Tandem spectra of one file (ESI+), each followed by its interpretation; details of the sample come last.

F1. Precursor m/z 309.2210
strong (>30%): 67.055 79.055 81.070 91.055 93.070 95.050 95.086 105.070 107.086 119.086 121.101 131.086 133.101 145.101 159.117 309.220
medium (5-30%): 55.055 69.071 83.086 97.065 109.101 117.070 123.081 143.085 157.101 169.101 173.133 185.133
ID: The ion is C22H29O+. (p = 0.97). CE 27.5.
Candidates, with the chance of each: CC(C=CC=C(C)C=CC1C(C)=CC(O)CC1(C)C)=CC=CC=O as [M+H-H2O]+, p=19%; CC(C=CC=C(C)C=CC=CC1=C(C)C=CCC1(C)C)=CC=O as [M+H]+, p=11%; 2,6,11,15-tetramethyloctadeca-2,4,6,8,10,12,14,16-octaenal, CC=CC(C)=CC=CC(C)=CC=CC=C(C)C=CC=C(C)C=O as [M+H]+, p=4%; not listed, p=66%
Peaks: 309.220 precursor; 185.133 C14H17+; 173.133 C13H17+; 169.101 C13H13+; 159.117 C12H15+; 157.101 C12H13+; 145.101 C11H13+; 143.085 C11H11+; 133.101 C10H13+; 131.086 C10H11+; 123.081 C8H11O+; 121.101 C9H13+; 119.086 C9H11+; 117.070 C9H9+; 109.101 C8H13+; 107.086 C8H11+; 105.070 C8H9+; 97.065 C6H9O+; 95.086 C7H11+; 95.050 C6H7O+; 93.070 C7H9+; 91.055 C7H7+; 83.086 C6H11+; 81.070 C6H9+; 79.055 C6H7+; 69.071 C5H9+; 67.055 C5H7+; 55.055 C4H7+

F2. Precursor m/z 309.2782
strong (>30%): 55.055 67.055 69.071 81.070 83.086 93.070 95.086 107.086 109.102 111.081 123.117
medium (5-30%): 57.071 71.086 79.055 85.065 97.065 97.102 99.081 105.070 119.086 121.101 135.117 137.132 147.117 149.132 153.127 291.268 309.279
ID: The ion is C20H37O2+. Class: Fatty Acyls. (p = 1.00). CE 27.5.
Peaks: 309.279 precursor; 291.268 C20H35O+ (loss of H2O); 153.127 C10H17O+; 149.132 C11H17+; 147.117 C11H15+; 137.132 C10H17+; 135.117 C10H15+; 123.117 C9H15+; 121.101 C9H13+; 119.086 C9H11+; 111.081 C7H11O+; 109.102 C8H13+; 107.086 C8H11+; 105.070 C8H9+; 99.081 C6H11O+; 97.102 C7H13+; 97.065 C6H9O+; 95.086 C7H11+; 93.070 C7H9+; 85.065 C5H9O+; 83.086 C6H11+; 81.070 C6H9+; 79.055 C6H7+; 71.086 C5H11+; 69.071 C5H9+; 67.055 C5H7+; 57.071 C4H9+; 55.055 C4H7+

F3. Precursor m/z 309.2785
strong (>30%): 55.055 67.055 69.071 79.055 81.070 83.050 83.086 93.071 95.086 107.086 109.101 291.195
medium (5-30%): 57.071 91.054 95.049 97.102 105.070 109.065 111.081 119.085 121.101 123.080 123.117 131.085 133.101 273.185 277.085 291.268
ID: The ion is C20H37O2+. (p = 1.00). CE 27.5.
Peaks: 291.268 C20H35O+ (loss of H2O); 133.101 C10H13+; 131.085 C10H11+; 123.117 C9H15+; 123.080 C8H11O+; 121.101 C9H13+; 119.085 C9H11+; 111.081 C7H11O+; 109.101 C8H13+; 109.065 C7H9O+; 107.086 C8H11+; 105.070 C8H9+; 97.102 C7H13+; 95.086 C7H11+; 95.049 C6H7O+; 93.071 C7H9+; 91.054 C7H7+; 83.086 C6H11+; 83.050 C5H7O+; 81.070 C6H9+; 79.055 C6H7+; 69.071 C5H9+; 67.055 C5H7+; 57.071 C4H9+; 55.055 C4H7+

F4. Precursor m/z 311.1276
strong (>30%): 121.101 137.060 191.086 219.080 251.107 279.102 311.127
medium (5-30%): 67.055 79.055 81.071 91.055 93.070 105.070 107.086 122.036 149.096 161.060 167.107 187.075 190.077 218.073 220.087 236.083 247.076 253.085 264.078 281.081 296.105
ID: The ion is C19H19O4+. (p = 1.00). CE 27.5.
Peaks: 311.127 precursor; 296.105 C18H16O4+•; 281.081 C17H13O4+ (loss of C2H6); 279.102 C18H15O3+ (loss of CH4O); 253.085 C16H13O3+ (loss of C3H6O); 251.107 C17H15O2+ (loss of C2H4O2); 247.076 C17H11O2+ (loss of C2H8O2); 236.083 C16H12O2+•; 219.080 C16H11O+ (loss of C3H8O3); 218.073 C16H10O+•; 191.086 C15H11+; 190.077 C15H10+•; 187.075 C12H11O2+; 161.060 C10H9O2+; 149.096 C10H13O+; 137.060 C8H9O2+; 122.036 C7H6O2+•; 121.101 C9H13+; 107.086 C8H11+; 105.070 C8H9+; 93.070 C7H9+; 91.055 C7H7+; 81.071 C6H9+; 79.055 C6H7+; 67.055 C5H7+

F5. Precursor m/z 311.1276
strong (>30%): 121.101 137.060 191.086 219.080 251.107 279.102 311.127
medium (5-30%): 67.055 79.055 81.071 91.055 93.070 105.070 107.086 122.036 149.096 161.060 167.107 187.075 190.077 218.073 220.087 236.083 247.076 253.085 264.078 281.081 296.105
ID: The ion is C19H19O4+. (p = 1.00). CE 27.5.
Peaks: 311.127 precursor; 296.105 C18H16O4+•; 281.081 C17H13O4+ (loss of C2H6); 279.102 C18H15O3+ (loss of CH4O); 253.085 C16H13O3+ (loss of C3H6O); 251.107 C17H15O2+ (loss of C2H4O2); 247.076 C17H11O2+ (loss of C2H8O2); 236.083 C16H12O2+•; 219.080 C16H11O+ (loss of C3H8O3); 218.073 C16H10O+•; 191.086 C15H11+; 190.077 C15H10+•; 187.075 C12H11O2+; 161.060 C10H9O2+; 149.096 C10H13O+; 137.060 C8H9O2+; 122.036 C7H6O2+•; 121.101 C9H13+; 107.086 C8H11+; 105.070 C8H9+; 93.070 C7H9+; 91.055 C7H7+; 81.071 C6H9+; 79.055 C6H7+; 67.055 C5H7+

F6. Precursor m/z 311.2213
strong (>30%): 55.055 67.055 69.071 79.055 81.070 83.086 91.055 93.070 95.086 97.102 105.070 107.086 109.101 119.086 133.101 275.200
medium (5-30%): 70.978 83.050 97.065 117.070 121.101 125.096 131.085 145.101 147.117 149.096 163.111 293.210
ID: The ion is C18H31O4+. Class: Fatty Acyls. (p = 1.00). CE 27.5.
Peaks: 275.200 C18H27O2+ (loss of 2 H2O); 163.111 C11H15O+; 149.096 C10H13O+; 147.117 C11H15+; 145.101 C11H13+; 133.101 C10H13+; 131.085 C10H11+; 125.096 C8H13O+; 121.101 C9H13+; 119.086 C9H11+; 117.070 C9H9+; 109.101 C8H13+; 107.086 C8H11+; 105.070 C8H9+; 97.102 C7H13+; 97.065 C6H9O+; 95.086 C7H11+; 93.070 C7H9+; 91.055 C7H7+; 83.086 C6H11+; 83.050 C5H7O+; 81.070 C6H9+; 79.055 C6H7+; 69.071 C5H9+; 67.055 C5H7+; 55.055 C4H7+

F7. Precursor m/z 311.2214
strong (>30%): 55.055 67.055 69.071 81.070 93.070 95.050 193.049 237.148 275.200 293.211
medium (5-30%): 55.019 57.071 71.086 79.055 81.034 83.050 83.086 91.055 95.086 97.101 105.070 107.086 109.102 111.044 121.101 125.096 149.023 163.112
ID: The ion is C18H31O4+. (p = 1.00). CE 27.5.
Peaks: 293.211 C18H29O3+ (loss of H2O); 275.200 C18H27O2+ (loss of 2 H2O); 237.148 C14H21O3+ (loss of C4H10O); 163.112 C11H15O+; 125.096 C8H13O+; 121.101 C9H13+; 111.044 C6H7O2+; 109.102 C8H13+; 107.086 C8H11+; 105.070 C8H9+; 97.101 C7H13+; 95.086 C7H11+; 95.050 C6H7O+; 93.070 C7H9+; 91.055 C7H7+; 83.086 C6H11+; 83.050 C5H7O+; 81.070 C6H9+; 81.034 C5H5O+; 79.055 C6H7+; 71.086 C5H11+; 69.071 C5H9+; 67.055 C5H7+; 57.071 C4H9+; 55.055 C4H7+; 55.019 C3H3O+

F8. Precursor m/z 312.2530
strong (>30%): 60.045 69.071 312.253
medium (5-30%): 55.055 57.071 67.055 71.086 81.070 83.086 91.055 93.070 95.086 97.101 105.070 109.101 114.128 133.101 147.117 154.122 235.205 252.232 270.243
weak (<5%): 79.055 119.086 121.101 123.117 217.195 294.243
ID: The ion is C18H34NO3+. (p = 0.99). CE 27.5.
Peaks: 312.253 precursor; 294.243 C18H32NO2+ (loss of H2O); 270.243 C16H32NO2+ (loss of C2H2O); 252.232 C16H30NO+ (loss of C2H4O2); 235.205 C16H27O+ (loss of C2H7NO2); 217.195 C16H25+ (loss of C2H9NO3); 154.122 C9H16NO+; 147.117 C11H15+; 133.101 C10H13+; 123.117 C9H15+; 121.101 C9H13+; 119.086 C9H11+; 114.128 C7H16N+; 109.101 C8H13+; 105.070 C8H9+; 97.101 C7H13+; 95.086 C7H11+; 93.070 C7H9+; 91.055 C7H7+; 83.086 C6H11+; 81.070 C6H9+; 79.055 C6H7+; 71.086 C5H11+; 69.071 C5H9+; 67.055 C5H7+; 60.045 C2H6NO+; 57.071 C4H9+; 55.055 C4H7+

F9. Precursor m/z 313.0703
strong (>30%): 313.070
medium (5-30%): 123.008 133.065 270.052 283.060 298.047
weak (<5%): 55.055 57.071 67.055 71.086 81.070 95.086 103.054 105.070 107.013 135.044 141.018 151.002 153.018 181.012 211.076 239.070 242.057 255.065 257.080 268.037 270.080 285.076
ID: Ion C17H13O6+, likely [M+H]+ of C17H12O6; structure open. (p = 0.94). CE 27.5.
Candidates for C17H12O6 [M+H]+, with the chance of each: COc1ccc(-c2cc(=O)c3c(O)c4c(cc3o2)OCO4)cc1 (in silico), p=14%; not listed, p=86%
Peaks: 313.070 precursor; 298.047 C16H10O6+•; 285.076 C16H13O5+ (loss of CO); 283.060 C16H11O5+ (loss of CH2O); 270.052 C15H10O5+•; 255.065 C15H11O4+ (loss of C2H2O2); 242.057 C14H10O4+•; 239.070 C15H11O3+ (loss of C2H2O3); 211.076 C14H11O2+; 153.018 C7H5O4+; 141.018 C6H5O4+; 135.044 C8H7O2+; 133.065 C9H9O+; 103.054 C8H7+; 67.055 C5H7+

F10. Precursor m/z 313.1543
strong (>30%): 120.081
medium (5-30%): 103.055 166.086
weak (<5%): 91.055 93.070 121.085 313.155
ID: Neutral formula C18H20N2O3 ([M+H]+); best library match Phe-Phe, SMILES NC(Cc1ccccc1)C(=O)NC(Cc1ccccc1)C(=O)O. Class: Carboxylic acids and derivatives. CE 27.5.
Peaks: 313.155 precursor; 166.086 C9H12NO2+ (piece *NC(Cc1ccccc1)C(=O)O); 120.081 C8H10N+ phenylalanine immonium; 103.055 C8H7+; 93.070 C7H9+ (piece *Cc1ccccc1); 91.055 C7H7+ benzyl/tropylium

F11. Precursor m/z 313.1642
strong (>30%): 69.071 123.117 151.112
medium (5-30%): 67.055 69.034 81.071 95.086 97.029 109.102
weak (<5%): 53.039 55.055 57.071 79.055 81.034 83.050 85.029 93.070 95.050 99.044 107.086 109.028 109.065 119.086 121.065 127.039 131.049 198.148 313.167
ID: The ion is C16H25O6+. (p = 1.00). CE 27.5.
Peaks: 313.167 precursor; 151.112 C10H15O+; 127.039 C6H7O3+; 123.117 C9H15+; 109.102 C8H13+; 97.029 C5H5O2+; 95.086 C7H11+; 93.070 C7H9+; 85.029 C4H5O2+; 83.050 C5H7O+; 81.071 C6H9+; 69.071 C5H9+; 69.034 C4H5O+; 67.055 C5H7+

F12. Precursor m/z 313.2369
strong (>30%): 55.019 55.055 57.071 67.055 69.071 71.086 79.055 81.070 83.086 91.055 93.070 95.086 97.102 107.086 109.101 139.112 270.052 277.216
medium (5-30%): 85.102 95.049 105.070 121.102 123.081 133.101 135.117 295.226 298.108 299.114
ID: The ion is C18H33O4+. (p = 1.00). CE 27.5.
Peaks: 295.226 C18H31O3+ (loss of H2O); 277.216 C18H29O2+ (loss of 2 H2O); 139.112 C9H15O+; 135.117 C10H15+; 133.101 C10H13+; 123.081 C8H11O+; 121.102 C9H13+; 109.101 C8H13+; 107.086 C8H11+; 105.070 C8H9+; 97.102 C7H13+; 95.086 C7H11+; 95.049 C6H7O+; 93.070 C7H9+; 91.055 C7H7+; 85.102 C6H13+; 83.086 C6H11+; 81.070 C6H9+; 79.055 C6H7+; 71.086 C5H11+; 69.071 C5H9+; 67.055 C5H7+; 57.071 C4H9+; 55.055 C4H7+; 55.019 C3H3O+

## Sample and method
Study organism: Opuntia dillenii
Acquired on: Q Exactive
Study: Reference metabolome of Opuntia dillenii, several tissues, redundant spectra removed
